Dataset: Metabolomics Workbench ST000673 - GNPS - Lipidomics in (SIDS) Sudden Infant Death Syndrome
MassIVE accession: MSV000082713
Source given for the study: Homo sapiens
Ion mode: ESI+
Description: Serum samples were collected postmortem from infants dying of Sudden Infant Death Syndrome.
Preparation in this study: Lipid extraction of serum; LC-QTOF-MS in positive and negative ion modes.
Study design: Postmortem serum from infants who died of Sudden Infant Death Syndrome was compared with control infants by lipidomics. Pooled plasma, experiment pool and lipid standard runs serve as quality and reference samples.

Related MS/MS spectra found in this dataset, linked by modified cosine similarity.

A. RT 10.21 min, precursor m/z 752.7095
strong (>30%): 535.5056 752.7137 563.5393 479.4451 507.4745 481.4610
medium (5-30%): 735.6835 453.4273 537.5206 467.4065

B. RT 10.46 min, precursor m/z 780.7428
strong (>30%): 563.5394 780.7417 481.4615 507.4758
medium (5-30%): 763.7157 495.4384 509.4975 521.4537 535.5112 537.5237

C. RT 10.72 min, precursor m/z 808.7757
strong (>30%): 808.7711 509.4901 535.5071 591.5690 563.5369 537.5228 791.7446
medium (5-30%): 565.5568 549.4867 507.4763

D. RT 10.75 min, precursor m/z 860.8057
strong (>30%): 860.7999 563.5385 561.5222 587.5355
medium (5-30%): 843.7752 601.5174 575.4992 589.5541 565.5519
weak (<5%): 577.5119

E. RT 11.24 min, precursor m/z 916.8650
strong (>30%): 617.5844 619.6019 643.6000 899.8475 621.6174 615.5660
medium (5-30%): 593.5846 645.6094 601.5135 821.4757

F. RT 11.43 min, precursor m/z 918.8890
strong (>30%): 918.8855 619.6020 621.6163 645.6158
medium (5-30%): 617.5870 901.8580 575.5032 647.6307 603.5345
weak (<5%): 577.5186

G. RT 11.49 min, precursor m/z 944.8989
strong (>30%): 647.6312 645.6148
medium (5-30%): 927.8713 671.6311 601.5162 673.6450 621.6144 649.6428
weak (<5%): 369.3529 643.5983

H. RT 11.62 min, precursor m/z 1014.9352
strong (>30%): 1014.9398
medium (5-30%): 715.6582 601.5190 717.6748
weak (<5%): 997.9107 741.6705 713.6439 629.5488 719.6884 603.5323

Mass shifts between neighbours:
D vs B: delta m/z 80.0629, +C6H8
G vs D: delta m/z 84.0933, +C6H12
F vs D: delta m/z 58.0833, +C4H10
D vs C: delta m/z 52.0300, +C4H4
E vs D: delta m/z 56.0593, +C4H8
B vs A: delta m/z 28.0333, +C2H4
H vs G: delta m/z 70.0363, +C4H6O

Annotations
D: Assigned ions: 563.5385 C37H71O3+, 561.5222 C37H69O3+. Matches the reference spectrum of TG O-52:3: C55H102O5, ion [M+NH4]+.
B: C49H98NO5+; most likely C49H94O5 as [M+NH4]+. No structure assigned. Class: Glycerolipids.
G: Propagated from D (+C6H12): C61H114O5 as [M+NH4]+. Likely change: C6H12 more (longer chain).
F: Tentative composition C59H116NO5+.
C: Fragments: 563.5369 C37H71O3+, 535.5071 C35H67O3+, 509.4901 C33H65O3+. C51H98O5, [M+NH4]+: TG O-48:1 or an isomer (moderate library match). (ether triacylglycerol)
E: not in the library; C59H110O5 as [M+NH4]+, related to D by +C4H8. Suggests C4H8 more (longer chain).
A: C47H94NO5+; most likely C47H90O5 as [M+NH4]+. No structure assigned. Class: Glycerolipids.
H: Tentative composition C65H124NO6+.
